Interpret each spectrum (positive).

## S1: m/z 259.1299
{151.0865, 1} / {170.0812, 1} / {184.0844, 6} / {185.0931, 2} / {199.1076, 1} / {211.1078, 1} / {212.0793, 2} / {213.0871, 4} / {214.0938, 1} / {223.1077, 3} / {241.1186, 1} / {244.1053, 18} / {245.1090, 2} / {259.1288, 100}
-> Likely formula C11H18N2O5 ([M+H]+, ion C11H19N2O5+). (p = 1.00). Retention time: 1.0 min.
Ranked candidates for C11H18N2O5 [M+H]+: aplysiapalythine C, CN=C1CC(O)(CO)CC(NCC(=O)O)=C1OC 0.29; COC1=C(NC=C(O)CO)CC(O)(CO)CC1=N (in silico) 0.06; none of these 0.65
Assigned peaks: m/z 170.0812 C8H12NO3+ (loss of C3H7NO2); m/z 184.0844 C8H12N2O3+•; m/z 185.0931 C8H13N2O3+ (loss of C3H6O2); m/z 199.1076 C9H15N2O3+ (loss of C2H4O2); m/z 211.1078 C10H15N2O3+ (loss of CH4O2); m/z 212.0793 C9H12N2O4+•; m/z 213.0871 C9H13N2O4+ (loss of C2H6O); m/z 223.1077 C11H15N2O3+ (loss of 2 H2O); m/z 241.1186 C11H17N2O4+ (loss of H2O); m/z 244.1053 C10H16N2O5+•; m/z 259.1288 C11H19N2O5+ (precursor)

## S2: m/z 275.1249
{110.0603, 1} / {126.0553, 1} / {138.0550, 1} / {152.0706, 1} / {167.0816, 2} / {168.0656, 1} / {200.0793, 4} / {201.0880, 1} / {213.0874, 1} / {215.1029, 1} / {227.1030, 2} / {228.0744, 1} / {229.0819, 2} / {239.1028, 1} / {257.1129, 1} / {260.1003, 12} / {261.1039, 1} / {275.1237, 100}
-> Likely formula C11H18N2O6 ([M+H]+, ion C11H19N2O6+). Class: Carboxylic acids and derivatives. (p = 0.94). Retention time: 1.0 min.
Ranked candidates for C11H18N2O6 [M+H]+: Palythine-serine, COC1=C(NC(CO)C(=O)O)CC(O)(CO)CC1=N 0.07; COC1=C(NCO)CC(O)(CO)CC1=NCC(=O)O (in silico) 0.03; none of these 0.90
Assigned peaks: m/z 110.0603 C6H8NO+; m/z 126.0553 C6H8NO2+; m/z 138.0550 C7H8NO2+; m/z 152.0706 C8H10NO2+; m/z 167.0816 C8H11N2O2+; m/z 168.0656 C8H10NO3+; m/z 200.0793 C8H12N2O4+•; m/z 201.0880 C8H13N2O4+ (loss of C3H6O2); m/z 213.0874 C9H13N2O4+ (loss of C2H6O2); m/z 215.1029 C9H15N2O4+ (loss of C2H4O2); m/z 227.1030 C10H15N2O4+ (loss of CH4O2); m/z 228.0744 C9H12N2O5+•; m/z 229.0819 C9H13N2O5+ (loss of C2H6O); m/z 239.1028 C11H15N2O4+ (loss of 2 H2O); m/z 257.1129 C11H17N2O5+ (loss of H2O); m/z 260.1003 C10H16N2O6+•; m/z 275.1237 C11H19N2O6+ (precursor)

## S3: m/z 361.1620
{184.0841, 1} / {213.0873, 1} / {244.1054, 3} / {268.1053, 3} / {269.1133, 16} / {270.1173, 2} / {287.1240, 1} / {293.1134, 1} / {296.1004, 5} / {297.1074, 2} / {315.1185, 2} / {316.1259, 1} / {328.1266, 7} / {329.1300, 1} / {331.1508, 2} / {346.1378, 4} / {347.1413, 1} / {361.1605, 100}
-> Likely formula C15H24N2O8 ([M+H]+, ion C15H25N2O8+). Class: Carboxylic acids and derivatives. (p = 0.96). Retention time: 1.0 min.
Assigned peaks: m/z 213.0873 C9H13N2O4+; m/z 244.1054 C10H16N2O5+•; m/z 268.1053 C12H16N2O5+•; m/z 269.1133 C12H17N2O5+ (loss of C3H8O3); m/z 287.1240 C12H19N2O6+ (loss of C3H6O2); m/z 293.1134 C14H17N2O5+ (loss of CH8O3); m/z 296.1004 C13H16N2O6+•; m/z 297.1074 C13H17N2O6+ (loss of C2H8O2); m/z 315.1185 C13H19N2O7+ (loss of C2H6O); m/z 328.1266 C14H20N2O7+•; m/z 331.1508 C14H23N2O7+ (loss of CH2O); m/z 346.1378 C14H22N2O8+•; m/z 361.1605 C15H25N2O8+ (precursor)

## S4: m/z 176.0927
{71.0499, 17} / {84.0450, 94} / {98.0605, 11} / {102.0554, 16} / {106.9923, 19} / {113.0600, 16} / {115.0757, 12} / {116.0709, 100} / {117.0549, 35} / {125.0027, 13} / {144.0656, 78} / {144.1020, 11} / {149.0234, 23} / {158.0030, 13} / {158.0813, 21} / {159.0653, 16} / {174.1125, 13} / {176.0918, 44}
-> Likely formula C7H13NO4 ([M+H]+, ion C7H14NO4+). Class: Carboxylic acids and derivatives. (p = 0.90). Retention time: 1.0 min.
Assigned peaks: m/z 71.0499 C4H7O+; m/z 84.0450 C4H6NO+ (loss of C3H8O3); m/z 98.0605 C5H8NO+ (loss of C2H6O3); m/z 102.0554 C4H8NO2+ (loss of C3H6O2); m/z 113.0600 C6H9O2+ (loss of CH5NO2); m/z 115.0757 C6H11O2+ (loss of CH3NO2); m/z 116.0709 C5H10NO2+ (loss of C2H4O2); m/z 117.0549 C5H9O3+ (loss of C2H5NO); m/z 144.0656 C6H10NO3+ (loss of CH4O); m/z 158.0813 C7H12NO3+ (loss of H2O); m/z 159.0653 C7H11O4+ (loss of NH3); m/z 176.0918 C7H14NO4+ (precursor)

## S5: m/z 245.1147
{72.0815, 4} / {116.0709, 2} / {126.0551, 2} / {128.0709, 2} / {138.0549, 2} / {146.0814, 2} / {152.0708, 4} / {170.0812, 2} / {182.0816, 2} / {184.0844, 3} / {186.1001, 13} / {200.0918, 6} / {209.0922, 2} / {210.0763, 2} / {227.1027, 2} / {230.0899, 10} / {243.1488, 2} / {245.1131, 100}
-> Ion formula C10H17N2O5+; adduct and structure open. (p = 0.99). Retention time: 1.1 min.
Ranked candidates for C10H16N2O5 [M+H]+: Palythine, COC1=C(N)CC(O)(CO)CC1=NCC(=O)O 0.27; none of these 0.73
Assigned peaks: m/z 72.0815 C4H10N+; m/z 116.0709 C5H10NO2+; m/z 126.0551 C6H8NO2+; m/z 128.0709 C6H10NO2+; m/z 138.0549 C7H8NO2+; m/z 146.0814 C6H12NO3+ (loss of C4H5NO2); m/z 152.0708 C8H10NO2+ (loss of C2H7NO3); m/z 170.0812 C8H12NO3+ (loss of C2H5NO2); m/z 182.0816 C9H12NO3+ (loss of CH5NO2); m/z 184.0844 C8H12N2O3+•; m/z 200.0918 C9H14NO4+ (loss of CH3NO); m/z 209.0922 C10H13N2O3+ (loss of 2 H2O); m/z 210.0763 C10H12NO4+ (loss of H2O + NH3); m/z 227.1027 C10H15N2O4+ (loss of H2O); m/z 230.0899 C9H14N2O5+•; m/z 245.1131 C10H17N2O5+ (precursor)

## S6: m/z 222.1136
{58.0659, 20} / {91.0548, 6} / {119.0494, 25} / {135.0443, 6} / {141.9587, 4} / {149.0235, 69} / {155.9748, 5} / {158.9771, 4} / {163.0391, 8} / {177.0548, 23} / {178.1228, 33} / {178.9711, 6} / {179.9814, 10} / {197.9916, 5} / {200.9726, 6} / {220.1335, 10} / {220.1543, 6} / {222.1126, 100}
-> Ion formula C12H16NO3+; adduct and structure open. (p = 1.00). Retention time: 1.2 min.
Ranked candidates for C12H16NO3 [M]+: C[N+](C)(C)CC(=O)c1ccc(C(=O)O)cc1 (in silico) 0.10; [2-(1,3-benzodioxol-5-yl)-2-oxoethyl]-trimethylazanium, C[N+](C)(C)CC(=O)c1ccc2c(c1)OCO2 0.03; none of these 0.87
Assigned peaks: m/z 58.0659 C3H8N+; m/z 91.0548 C7H7+; m/z 119.0494 C8H7O+; m/z 135.0443 C8H7O2+ (loss of C4H9NO); m/z 149.0235 C8H5O3+ (loss of C4H11N); m/z 163.0391 C9H7O3+ (loss of C3H9N); m/z 177.0548 C10H9O3+ (loss of C2H7N); m/z 178.1228 C11H16NO+ (loss of CO2); m/z 222.1126 C12H16NO3+ (precursor)

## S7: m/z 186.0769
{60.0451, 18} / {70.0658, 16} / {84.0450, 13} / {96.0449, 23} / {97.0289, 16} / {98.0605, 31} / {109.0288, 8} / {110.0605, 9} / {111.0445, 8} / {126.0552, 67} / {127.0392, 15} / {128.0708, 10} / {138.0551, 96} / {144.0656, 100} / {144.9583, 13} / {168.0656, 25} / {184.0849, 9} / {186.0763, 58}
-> Ion formula C8H12NO4+; adduct and structure open. Class: Organooxygen compounds. Possibly formed in the source. (p = 1.00). Retention time: 1.3 min.
Assigned peaks: m/z 60.0451 C2H6NO+; m/z 70.0658 C4H8N+; m/z 84.0450 C4H6NO+; m/z 96.0449 C5H6NO+ (loss of C3H6O3); m/z 97.0289 C5H5O2+ (loss of C3H7NO2); m/z 98.0605 C5H8NO+ (loss of C3H4O3); m/z 109.0288 C6H5O2+ (loss of C2H7NO2); m/z 110.0605 C6H8NO+ (loss of C2H4O3); m/z 111.0445 C6H7O2+ (loss of C2H5NO2); m/z 126.0552 C6H8NO2+ (loss of C2H4O2); m/z 127.0392 C6H7O3+ (loss of C2H5NO); m/z 128.0708 C6H10NO2+ (loss of C2H2O2); m/z 138.0551 C7H8NO2+ (loss of CH4O2); m/z 144.0656 C6H10NO3+ (loss of C2H2O); m/z 168.0656 C8H10NO3+ (loss of H2O); m/z 186.0763 C8H12NO4+ (precursor)

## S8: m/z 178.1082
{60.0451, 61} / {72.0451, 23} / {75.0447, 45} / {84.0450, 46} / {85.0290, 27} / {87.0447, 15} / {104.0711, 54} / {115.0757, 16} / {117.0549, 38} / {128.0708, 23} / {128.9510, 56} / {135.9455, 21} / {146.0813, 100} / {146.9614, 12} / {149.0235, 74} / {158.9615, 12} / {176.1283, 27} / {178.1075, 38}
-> Likely formula C7H15NO4 ([M+H]+, ion C7H16NO4+). Class: Organooxygen compounds. (p = 0.96). Retention time: 1.3 min.
Assigned peaks: m/z 60.0451 C2H6NO+; m/z 72.0451 C3H6NO+; m/z 75.0447 C3H7O2+; m/z 84.0450 C4H6NO+ (loss of C3H10O3); m/z 85.0290 C4H5O2+ (loss of C3H11NO2); m/z 87.0447 C4H7O2+ (loss of C3H9NO2); m/z 104.0711 C4H10NO2+ (loss of C3H6O2); m/z 115.0757 C6H11O2+ (loss of CH5NO2); m/z 117.0549 C5H9O3+ (loss of C2H7NO); m/z 128.0708 C6H10NO2+ (loss of CH6O2); m/z 146.0813 C6H12NO3+ (loss of CH4O); m/z 178.1075 C7H16NO4+ (precursor)

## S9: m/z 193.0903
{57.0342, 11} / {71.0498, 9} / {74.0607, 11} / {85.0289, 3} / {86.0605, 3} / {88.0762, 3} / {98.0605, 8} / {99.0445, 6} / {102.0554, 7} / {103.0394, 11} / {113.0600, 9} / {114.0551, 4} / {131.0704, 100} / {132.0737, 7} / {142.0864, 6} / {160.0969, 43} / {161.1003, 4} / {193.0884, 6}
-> Likely formula C8H17O3S ([M]+, ion C8H17O3S+). (p = 0.92). Retention time: 1.3 min.
Assigned peaks: m/z 57.0342 C3H5O+; m/z 71.0498 C4H7O+; m/z 99.0445 C5H7O2+ (loss of C3H10OS); m/z 103.0394 C4H7O3+ (loss of C4H10S); m/z 113.0600 C6H9O2+ (loss of C2H8OS); m/z 131.0704 C6H11O3+ (loss of C2H6S); m/z 193.0884 C8H17O3S+ (precursor)

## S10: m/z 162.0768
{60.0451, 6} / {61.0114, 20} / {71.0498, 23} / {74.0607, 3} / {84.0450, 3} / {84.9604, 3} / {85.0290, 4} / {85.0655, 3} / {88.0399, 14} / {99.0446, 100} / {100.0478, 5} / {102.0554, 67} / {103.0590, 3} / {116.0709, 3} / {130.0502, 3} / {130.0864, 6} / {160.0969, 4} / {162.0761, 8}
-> Ion formula C6H12NO4+; adduct and structure open. (p = 0.95). Retention time: 1.3 min.
Assigned peaks: m/z 60.0451 C2H6NO+; m/z 71.0498 C4H7O+ (loss of C2H5NO3); m/z 85.0290 C4H5O2+ (loss of C2H7NO2); m/z 88.0399 C3H6NO2+ (loss of C3H6O2); m/z 99.0446 C5H7O2+ (loss of CH5NO2); m/z 102.0554 C4H8NO2+ (loss of C2H4O2); m/z 162.0761 C6H12NO4+ (precursor)

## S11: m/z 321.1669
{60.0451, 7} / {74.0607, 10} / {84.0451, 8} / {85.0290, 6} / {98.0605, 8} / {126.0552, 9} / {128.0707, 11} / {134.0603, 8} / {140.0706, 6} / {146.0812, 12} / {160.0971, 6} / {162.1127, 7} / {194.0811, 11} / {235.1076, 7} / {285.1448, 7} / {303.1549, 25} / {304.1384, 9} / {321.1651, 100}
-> Ion formula C13H25N2O7+; adduct and structure open. (p = 0.96). Retention time: 1.3 min.
Assigned peaks: m/z 60.0451 C2H6NO+; m/z 74.0607 C3H8NO+; m/z 84.0451 C4H6NO+; m/z 85.0290 C4H5O2+; m/z 98.0605 C5H8NO+; m/z 126.0552 C6H8NO2+; m/z 128.0707 C6H10NO2+; m/z 134.0603 C8H8NO+; m/z 140.0706 C7H10NO2+; m/z 146.0812 C6H12NO3+; m/z 160.0971 C7H14NO3+; m/z 162.1127 C7H16NO3+; m/z 194.0811 C10H12NO3+; m/z 235.1076 C12H15N2O3+ (loss of CH10O4); m/z 285.1448 C13H21N2O5+ (loss of 2 H2O); m/z 303.1549 C13H23N2O6+ (loss of H2O); m/z 304.1384 C13H22NO7+ (loss of NH3); m/z 321.1651 C13H25N2O7+ (precursor)

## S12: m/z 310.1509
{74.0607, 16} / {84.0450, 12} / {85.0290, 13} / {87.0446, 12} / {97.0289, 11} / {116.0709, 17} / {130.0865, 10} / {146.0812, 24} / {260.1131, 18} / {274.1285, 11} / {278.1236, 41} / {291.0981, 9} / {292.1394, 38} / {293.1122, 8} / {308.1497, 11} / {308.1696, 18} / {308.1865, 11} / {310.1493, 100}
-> Likely formula C12H23NO8 ([M+H]+, ion C12H24NO8+). Class: Organooxygen compounds. (p = 0.91). Retention time: 1.3 min.
Assigned peaks: m/z 74.0607 C3H8NO+; m/z 84.0450 C4H6NO+; m/z 85.0290 C4H5O2+; m/z 87.0446 C4H7O2+; m/z 97.0289 C5H5O2+; m/z 116.0709 C5H10NO2+; m/z 130.0865 C6H12NO2+; m/z 146.0812 C6H12NO3+; m/z 260.1131 C11H18NO6+ (loss of CH6O2); m/z 274.1285 C12H20NO6+ (loss of 2 H2O); m/z 278.1236 C11H20NO7+ (loss of CH4O); m/z 292.1394 C12H22NO7+ (loss of H2O); m/z 310.1493 C12H24NO8+ (precursor)

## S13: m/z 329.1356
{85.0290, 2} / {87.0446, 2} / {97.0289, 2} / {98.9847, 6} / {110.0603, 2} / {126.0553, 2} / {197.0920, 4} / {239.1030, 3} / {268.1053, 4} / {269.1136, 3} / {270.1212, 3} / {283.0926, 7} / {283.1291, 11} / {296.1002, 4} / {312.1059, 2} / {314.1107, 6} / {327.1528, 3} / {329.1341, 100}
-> Ion formula C14H21N2O7+; adduct and structure open. Class: Carboxylic acids and derivatives. Possibly formed in the source. (p = 1.00). Retention time: 1.3 min.
Assigned peaks: m/z 85.0290 C4H5O2+; m/z 87.0446 C4H7O2+; m/z 97.0289 C5H5O2+; m/z 110.0603 C6H8NO+; m/z 126.0553 C6H8NO2+; m/z 197.0920 C9H13N2O3+; m/z 239.1030 C11H15N2O4+ (loss of C3H6O3); m/z 268.1053 C12H16N2O5+•; m/z 269.1136 C12H17N2O5+ (loss of C2H4O2); m/z 270.1212 C12H18N2O5+•; m/z 283.0926 C12H15N2O6+ (loss of C2H6O); m/z 283.1291 C13H19N2O5+ (loss of CH2O2); m/z 296.1002 C13H16N2O6+•; m/z 314.1107 C13H18N2O7+•; m/z 329.1341 C14H21N2O7+ (precursor)

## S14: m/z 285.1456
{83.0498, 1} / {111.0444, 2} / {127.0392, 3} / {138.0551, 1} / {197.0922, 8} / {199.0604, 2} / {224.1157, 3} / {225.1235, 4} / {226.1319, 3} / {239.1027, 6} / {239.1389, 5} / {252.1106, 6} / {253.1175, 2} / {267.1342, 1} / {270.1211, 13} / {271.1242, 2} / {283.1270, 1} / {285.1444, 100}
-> Ion formula C13H21N2O5+; adduct and structure open. Class: Carboxylic acids and derivatives. (p = 1.00). Retention time: 1.3 min.
Assigned peaks: m/z 83.0498 C5H7O+; m/z 111.0444 C6H7O2+; m/z 127.0392 C6H7O3+; m/z 138.0551 C7H8NO2+; m/z 197.0922 C9H13N2O3+ (loss of C4H8O2); m/z 199.0604 C9H11O5+ (loss of C4H10N2); m/z 224.1157 C11H16N2O3+•; m/z 225.1235 C11H17N2O3+ (loss of C2H4O2); m/z 226.1319 C11H18N2O3+•; m/z 239.1027 C11H15N2O4+ (loss of C2H6O); m/z 239.1389 C12H19N2O3+ (loss of CH2O2); m/z 252.1106 C12H16N2O4+•; m/z 253.1175 C12H17N2O4+ (loss of CH4O); m/z 267.1342 C13H19N2O4+ (loss of H2O); m/z 270.1211 C12H18N2O5+•; m/z 285.1444 C13H21N2O5+ (precursor)

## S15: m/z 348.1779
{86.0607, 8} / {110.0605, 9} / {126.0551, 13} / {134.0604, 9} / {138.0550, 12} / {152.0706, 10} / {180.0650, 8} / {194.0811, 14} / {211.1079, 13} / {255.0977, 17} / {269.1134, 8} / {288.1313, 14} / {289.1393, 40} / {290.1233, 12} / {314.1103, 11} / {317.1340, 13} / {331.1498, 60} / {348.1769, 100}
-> Ion formula probably C14H26N3O7+. (p = 0.52). Retention time: 1.4 min.
Assigned peaks: m/z 86.0607 C4H8NO+; m/z 110.0605 C6H8NO+; m/z 126.0551 C6H8NO2+; m/z 134.0604 C8H8NO+; m/z 138.0550 C7H8NO2+; m/z 152.0706 C8H10NO2+; m/z 180.0650 C9H10NO3+; m/z 211.1079 C10H15N2O3+; m/z 255.0977 C11H15N2O5+ (loss of C3H11NO2); m/z 269.1134 C12H17N2O5+ (loss of C2H9NO2); m/z 288.1313 C12H20N2O6+•; m/z 289.1393 C12H21N2O6+ (loss of C2H5NO); m/z 290.1233 C12H20NO7+ (loss of C2H6N2); m/z 317.1340 C13H21N2O7+ (loss of CH5N); m/z 331.1498 C14H23N2O7+ (loss of NH3); m/z 348.1769 C14H26N3O7+ (precursor)

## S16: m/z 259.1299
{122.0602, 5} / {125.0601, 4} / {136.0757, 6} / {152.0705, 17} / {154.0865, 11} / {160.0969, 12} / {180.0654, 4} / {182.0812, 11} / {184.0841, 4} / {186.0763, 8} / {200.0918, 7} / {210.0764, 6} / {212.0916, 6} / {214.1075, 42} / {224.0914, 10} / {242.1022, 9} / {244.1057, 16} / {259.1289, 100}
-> Ion formula C11H19N2O5+; adduct and structure open. (p = 1.00). Retention time: 1.4 min.
Assigned peaks: m/z 122.0602 C7H8NO+; m/z 125.0601 C7H9O2+; m/z 136.0757 C8H10NO+; m/z 152.0705 C8H10NO2+; m/z 154.0865 C8H12NO2+; m/z 160.0969 C7H14NO3+ (loss of C4H5NO2); m/z 180.0654 C9H10NO3+ (loss of C2H9NO2); m/z 182.0812 C9H12NO3+ (loss of C2H7NO2); m/z 186.0763 C8H12NO4+ (loss of C3H7NO); m/z 200.0918 C9H14NO4+ (loss of C2H5NO); m/z 210.0764 C10H12NO4+ (loss of CH7NO); m/z 212.0916 C10H14NO4+ (loss of CH5NO); m/z 214.1075 C10H16NO4+ (loss of CH3NO); m/z 224.0914 C11H14NO4+ (loss of H2O + NH3); m/z 242.1022 C11H16NO5+ (loss of NH3); m/z 244.1057 C10H16N2O5+•; m/z 259.1289 C11H19N2O5+ (precursor)

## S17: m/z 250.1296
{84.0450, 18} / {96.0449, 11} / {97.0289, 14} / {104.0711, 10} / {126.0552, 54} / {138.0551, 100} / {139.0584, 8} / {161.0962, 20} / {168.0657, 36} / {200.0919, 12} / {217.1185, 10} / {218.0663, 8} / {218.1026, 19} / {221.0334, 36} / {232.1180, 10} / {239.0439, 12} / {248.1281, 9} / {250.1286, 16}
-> Likely formula C10H19NO6 ([M+H]+, ion C10H20NO6+). Class: Organooxygen compounds. (p = 0.91). Retention time: 1.4 min.
Assigned peaks: m/z 84.0450 C4H6NO+; m/z 96.0449 C5H6NO+; m/z 97.0289 C5H5O2+; m/z 104.0711 C4H10NO2+; m/z 126.0552 C6H8NO2+; m/z 138.0551 C7H8NO2+; m/z 168.0657 C8H10NO3+ (loss of C2H10O3); m/z 200.0919 C9H14NO4+ (loss of CH6O2); m/z 218.1026 C9H16NO5+ (loss of CH4O); m/z 232.1180 C10H18NO5+ (loss of H2O); m/z 250.1286 C10H20NO6+ (precursor)

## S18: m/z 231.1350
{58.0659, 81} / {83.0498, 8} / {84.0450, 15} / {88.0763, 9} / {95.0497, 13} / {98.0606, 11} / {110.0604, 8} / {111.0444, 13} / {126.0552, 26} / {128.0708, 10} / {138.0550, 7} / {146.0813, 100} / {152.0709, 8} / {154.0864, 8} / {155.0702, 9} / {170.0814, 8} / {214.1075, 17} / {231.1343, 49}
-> Ion formula C10H19N2O4+; adduct and structure open. (p = 0.99). Retention time: 1.4 min.
Assigned peaks: m/z 58.0659 C3H8N+; m/z 83.0498 C5H7O+; m/z 84.0450 C4H6NO+; m/z 88.0763 C4H10NO+; m/z 95.0497 C6H7O+; m/z 98.0606 C5H8NO+; m/z 110.0604 C6H8NO+; m/z 111.0444 C6H7O2+; m/z 126.0552 C6H8NO2+; m/z 128.0708 C6H10NO2+; m/z 138.0550 C7H8NO2+ (loss of C3H11NO2); m/z 146.0813 C6H12NO3+ (loss of C4H7NO); m/z 152.0709 C8H10NO2+ (loss of C2H9NO2); m/z 154.0864 C8H12NO2+ (loss of C2H7NO2); m/z 155.0702 C8H11O3+ (loss of C2H8N2O); m/z 170.0814 C8H12NO3+ (loss of C2H7NO); m/z 214.1075 C10H16NO4+ (loss of NH3); m/z 231.1343 C10H19N2O4+ (precursor)

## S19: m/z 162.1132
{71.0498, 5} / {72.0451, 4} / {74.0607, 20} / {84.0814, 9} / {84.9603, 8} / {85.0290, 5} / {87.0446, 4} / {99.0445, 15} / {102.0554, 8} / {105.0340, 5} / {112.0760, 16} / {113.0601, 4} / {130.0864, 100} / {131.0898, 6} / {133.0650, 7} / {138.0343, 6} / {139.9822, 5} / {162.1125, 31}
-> Ion formula C7H16NO3+; adduct and structure open. (p = 1.00). Retention time: 1.4 min.
Assigned peaks: m/z 71.0498 C4H7O+ (loss of C3H9NO2); m/z 72.0451 C3H6NO+ (loss of C4H10O2); m/z 74.0607 C3H8NO+ (loss of C4H8O2); m/z 84.0814 C5H10N+ (loss of C2H6O3); m/z 85.0290 C4H5O2+ (loss of C3H11NO); m/z 87.0446 C4H7O2+ (loss of C3H9NO); m/z 99.0445 C5H7O2+ (loss of C2H9NO); m/z 102.0554 C4H8NO2+ (loss of C3H8O); m/z 112.0760 C6H10NO+ (loss of CH6O2); m/z 113.0601 C6H9O2+ (loss of CH7NO); m/z 130.0864 C6H12NO2+ (loss of CH4O); m/z 162.1125 C7H16NO3+ (precursor)

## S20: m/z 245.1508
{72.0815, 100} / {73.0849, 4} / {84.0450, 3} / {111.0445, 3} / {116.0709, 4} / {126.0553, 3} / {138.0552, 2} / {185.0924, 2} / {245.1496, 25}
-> Ion formula C11H21N2O4+; adduct and structure open. (p = 0.98). Retention time: 1.4 min.
Assigned peaks: m/z 72.0815 C4H10N+; m/z 245.1496 C11H21N2O4+ (precursor)

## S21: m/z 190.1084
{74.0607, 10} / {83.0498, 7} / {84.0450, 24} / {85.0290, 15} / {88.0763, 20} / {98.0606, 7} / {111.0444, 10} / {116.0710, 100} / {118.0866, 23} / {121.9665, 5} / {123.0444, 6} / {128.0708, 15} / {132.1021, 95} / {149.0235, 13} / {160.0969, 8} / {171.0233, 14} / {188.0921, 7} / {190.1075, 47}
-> Ion formula C8H16NO4+; adduct and structure open. (p = 0.99). Retention time: 1.4 min.
Assigned peaks: m/z 74.0607 C3H8NO+; m/z 83.0498 C5H7O+; m/z 84.0450 C4H6NO+; m/z 85.0290 C4H5O2+; m/z 88.0763 C4H10NO+; m/z 98.0606 C5H8NO+ (loss of C3H8O3); m/z 111.0444 C6H7O2+ (loss of C2H9NO2); m/z 116.0710 C5H10NO2+ (loss of C3H6O2); m/z 118.0866 C5H12NO2+ (loss of C3H4O2); m/z 123.0444 C7H7O2+ (loss of CH9NO2); m/z 128.0708 C6H10NO2+ (loss of C2H6O2); m/z 132.1021 C6H14NO2+ (loss of C2H2O2); m/z 160.0969 C7H14NO3+ (loss of CH2O); m/z 190.1075 C8H16NO4+ (precursor)

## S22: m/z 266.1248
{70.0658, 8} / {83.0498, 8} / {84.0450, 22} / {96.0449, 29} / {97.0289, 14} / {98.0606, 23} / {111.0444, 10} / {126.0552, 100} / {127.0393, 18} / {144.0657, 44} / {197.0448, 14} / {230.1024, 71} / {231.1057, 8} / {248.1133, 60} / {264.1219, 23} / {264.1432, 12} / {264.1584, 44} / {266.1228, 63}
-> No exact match. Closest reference: Muramic acid, CC(OC1C(N)C(O)OC(CO)C1O)C(=O)O ([M+H]+ 252.1078), shifted by +14.0157 (+CH2). That gives C10H19NO7 ([M+H]+). Treat the relationship as a lead only. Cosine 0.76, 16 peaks. Retention time: 1.4 min.
Assigned peaks: m/z 70.0658 C4H8N+; m/z 83.0498 C5H7O+; m/z 84.0450 C4H6NO+; m/z 96.0449 C5H6NO+; m/z 97.0289 C5H5O2+; m/z 98.0606 C5H8NO+; m/z 111.0444 C6H7O2+; m/z 126.0552 C6H8NO2+; m/z 127.0393 C6H7O3+; m/z 144.0657 C6H10NO3+; m/z 230.1024 C10H16NO5+ (loss of 2 H2O); m/z 248.1133 C10H18NO6+ (loss of H2O); m/z 266.1228 C10H20NO7+ (precursor)

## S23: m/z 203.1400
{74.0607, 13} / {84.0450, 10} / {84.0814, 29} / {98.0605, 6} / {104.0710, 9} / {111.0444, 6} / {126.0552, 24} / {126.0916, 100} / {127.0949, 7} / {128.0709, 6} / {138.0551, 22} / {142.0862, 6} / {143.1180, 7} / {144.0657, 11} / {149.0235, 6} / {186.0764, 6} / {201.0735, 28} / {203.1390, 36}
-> Ion formula C9H19N2O3+; adduct and structure open. (p = 1.00). Retention time: 1.5 min.
Assigned peaks: m/z 74.0607 C3H8NO+; m/z 84.0450 C4H6NO+; m/z 84.0814 C5H10N+; m/z 98.0605 C5H8NO+; m/z 104.0710 C4H10NO2+ (loss of C5H9NO); m/z 111.0444 C6H7O2+ (loss of C3H12N2O); m/z 126.0552 C6H8NO2+ (loss of C3H11NO); m/z 126.0916 C7H12NO+ (loss of C2H7NO2); m/z 128.0709 C6H10NO2+ (loss of C3H9NO); m/z 142.0862 C7H12NO2+ (loss of C2H7NO); m/z 143.1180 C7H15N2O+ (loss of C2H4O2); m/z 144.0657 C6H10NO3+ (loss of C3H9N); m/z 203.1390 C9H19N2O3+ (precursor)

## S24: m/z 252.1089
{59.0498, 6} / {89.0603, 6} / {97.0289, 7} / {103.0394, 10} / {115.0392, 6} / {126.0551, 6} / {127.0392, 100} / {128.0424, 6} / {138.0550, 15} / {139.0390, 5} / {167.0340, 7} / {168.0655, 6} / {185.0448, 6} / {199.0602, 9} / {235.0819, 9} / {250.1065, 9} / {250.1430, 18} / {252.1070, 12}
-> Likely formula C9H14O7 ([M+NH4]+, ion C9H18NO7+). (p = 0.91). Retention time: 1.5 min.
Assigned peaks: m/z 59.0498 C3H7O+; m/z 89.0603 C4H9O2+; m/z 97.0289 C5H5O2+; m/z 103.0394 C4H7O3+; m/z 115.0392 C5H7O3+; m/z 127.0392 C6H7O3+; m/z 139.0390 C7H7O3+; m/z 167.0340 C8H7O4+ (loss of CH11NO3); m/z 168.0655 C8H10NO3+ (loss of CH8O4); m/z 185.0448 C8H9O5+ (loss of CH9NO2); m/z 199.0602 C9H11O5+ (loss of 2 H2O + NH3); m/z 235.0819 C9H15O7+ (loss of NH3); m/z 252.1070 C9H18NO7+ (precursor)

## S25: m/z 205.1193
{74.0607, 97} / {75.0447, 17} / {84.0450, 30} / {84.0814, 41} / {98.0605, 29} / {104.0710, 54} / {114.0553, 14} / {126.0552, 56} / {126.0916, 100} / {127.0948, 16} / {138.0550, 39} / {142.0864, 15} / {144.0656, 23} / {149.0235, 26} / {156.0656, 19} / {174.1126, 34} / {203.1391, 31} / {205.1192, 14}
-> Likely formula C8H16N2O4 ([M+H]+, ion C8H17N2O4+). Class: Carboxylic acids and derivatives. (p = 0.86). Retention time: 1.5 min.
Assigned peaks: m/z 74.0607 C3H8NO+; m/z 75.0447 C3H7O2+; m/z 84.0450 C4H6NO+; m/z 84.0814 C5H10N+; m/z 98.0605 C5H8NO+; m/z 104.0710 C4H10NO2+; m/z 114.0553 C5H8NO2+ (loss of C3H9NO2); m/z 126.0552 C6H8NO2+ (loss of C2H9NO2); m/z 126.0916 C7H12NO+ (loss of CH5NO3); m/z 138.0550 C7H8NO2+ (loss of CH9NO2); m/z 142.0864 C7H12NO2+ (loss of CH5NO2); m/z 144.0656 C6H10NO3+ (loss of C2H7NO); m/z 156.0656 C7H10NO3+ (loss of CH7NO); m/z 205.1192 C8H17N2O4+ (precursor)

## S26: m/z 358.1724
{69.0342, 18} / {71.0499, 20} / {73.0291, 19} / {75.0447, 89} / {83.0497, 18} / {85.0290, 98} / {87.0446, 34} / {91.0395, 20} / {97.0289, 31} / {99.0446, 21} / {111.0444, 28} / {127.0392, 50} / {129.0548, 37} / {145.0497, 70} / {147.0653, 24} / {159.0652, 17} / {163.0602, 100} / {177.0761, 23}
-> Likely formula C13H24O10 ([M+NH4]+, ion C13H28NO10+). Class: Organooxygen compounds. (p = 0.95). Retention time: 1.5 min.
Assigned peaks: m/z 69.0342 C4H5O+; m/z 71.0499 C4H7O+; m/z 73.0291 C3H5O2+; m/z 75.0447 C3H7O2+; m/z 83.0497 C5H7O+; m/z 85.0290 C4H5O2+; m/z 87.0446 C4H7O2+; m/z 91.0395 C3H7O3+; m/z 97.0289 C5H5O2+; m/z 99.0446 C5H7O2+; m/z 111.0444 C6H7O2+; m/z 127.0392 C6H7O3+; m/z 129.0548 C6H9O3+; m/z 145.0497 C6H9O4+; m/z 147.0653 C6H11O4+; m/z 159.0652 C7H11O4+; m/z 163.0602 C6H11O5+; m/z 177.0761 C7H13O5+

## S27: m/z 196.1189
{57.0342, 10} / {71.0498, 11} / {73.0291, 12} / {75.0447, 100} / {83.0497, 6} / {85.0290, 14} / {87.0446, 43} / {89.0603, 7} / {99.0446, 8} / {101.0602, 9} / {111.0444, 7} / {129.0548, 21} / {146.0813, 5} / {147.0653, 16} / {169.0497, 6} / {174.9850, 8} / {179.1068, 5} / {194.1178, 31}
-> Likely formula C7H14O5 ([M+NH4]+, ion C7H18NO5+). (p = 0.98). Retention time: 1.5 min.
Assigned peaks: m/z 57.0342 C3H5O+; m/z 71.0498 C4H7O+; m/z 73.0291 C3H5O2+; m/z 75.0447 C3H7O2+; m/z 83.0497 C5H7O+; m/z 85.0290 C4H5O2+; m/z 87.0446 C4H7O2+; m/z 89.0603 C4H9O2+; m/z 99.0446 C5H7O2+ (loss of C2H11NO3); m/z 101.0602 C5H9O2+ (loss of C2H9NO3); m/z 111.0444 C6H7O2+ (loss of CH11NO3); m/z 129.0548 C6H9O3+ (loss of CH9NO2); m/z 147.0653 C6H11O4+ (loss of CH7NO)

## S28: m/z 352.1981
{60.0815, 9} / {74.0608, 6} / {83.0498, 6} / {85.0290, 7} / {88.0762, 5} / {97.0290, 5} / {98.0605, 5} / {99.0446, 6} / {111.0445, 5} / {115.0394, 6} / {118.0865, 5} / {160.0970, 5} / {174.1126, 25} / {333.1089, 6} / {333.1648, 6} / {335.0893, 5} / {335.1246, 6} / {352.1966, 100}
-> Ion formula C15H30NO8+; adduct and structure open. (p = 0.98). Retention time: 1.5 min.
Assigned peaks: m/z 60.0815 C3H10N+; m/z 74.0608 C3H8NO+; m/z 83.0498 C5H7O+; m/z 85.0290 C4H5O2+; m/z 88.0762 C4H10NO+; m/z 97.0290 C5H5O2+; m/z 98.0605 C5H8NO+; m/z 99.0446 C5H7O2+; m/z 111.0445 C6H7O2+; m/z 115.0394 C5H7O3+; m/z 118.0865 C5H12NO2+; m/z 160.0970 C7H14NO3+; m/z 174.1126 C8H16NO3+; m/z 352.1966 C15H30NO8+ (precursor)

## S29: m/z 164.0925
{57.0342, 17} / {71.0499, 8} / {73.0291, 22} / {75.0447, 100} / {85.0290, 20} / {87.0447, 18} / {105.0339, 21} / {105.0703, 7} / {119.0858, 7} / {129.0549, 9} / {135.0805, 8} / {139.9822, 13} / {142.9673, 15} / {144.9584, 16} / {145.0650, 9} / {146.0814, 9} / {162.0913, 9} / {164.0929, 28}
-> Ion formula C6H14NO4+; adduct and structure open. (p = 1.00). Retention time: 1.6 min.
Assigned peaks: m/z 57.0342 C3H5O+; m/z 71.0499 C4H7O+ (loss of C2H7NO3); m/z 73.0291 C3H5O2+ (loss of C3H9NO2); m/z 75.0447 C3H7O2+ (loss of C3H7NO2); m/z 85.0290 C4H5O2+ (loss of C2H9NO2); m/z 87.0447 C4H7O2+ (loss of C2H7NO2); m/z 129.0549 C6H9O3+ (loss of H2O + NH3); m/z 164.0929 C6H14NO4+ (precursor)

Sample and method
Listed for the study as a whole: Synechococcus, environmental samples
Instrument: Q Exactive HF-X
Preparation in this study: Solid-phase extracted (PPL) marine DOM samples; LC-MS/MS on Q Exactive HF-X, positive ionisation, MS2 acquisition.
Sample: method: positive mode, MS2, Q Exactive HF-X
Title: DOM Interlab-LCMS 2021 - lab 18
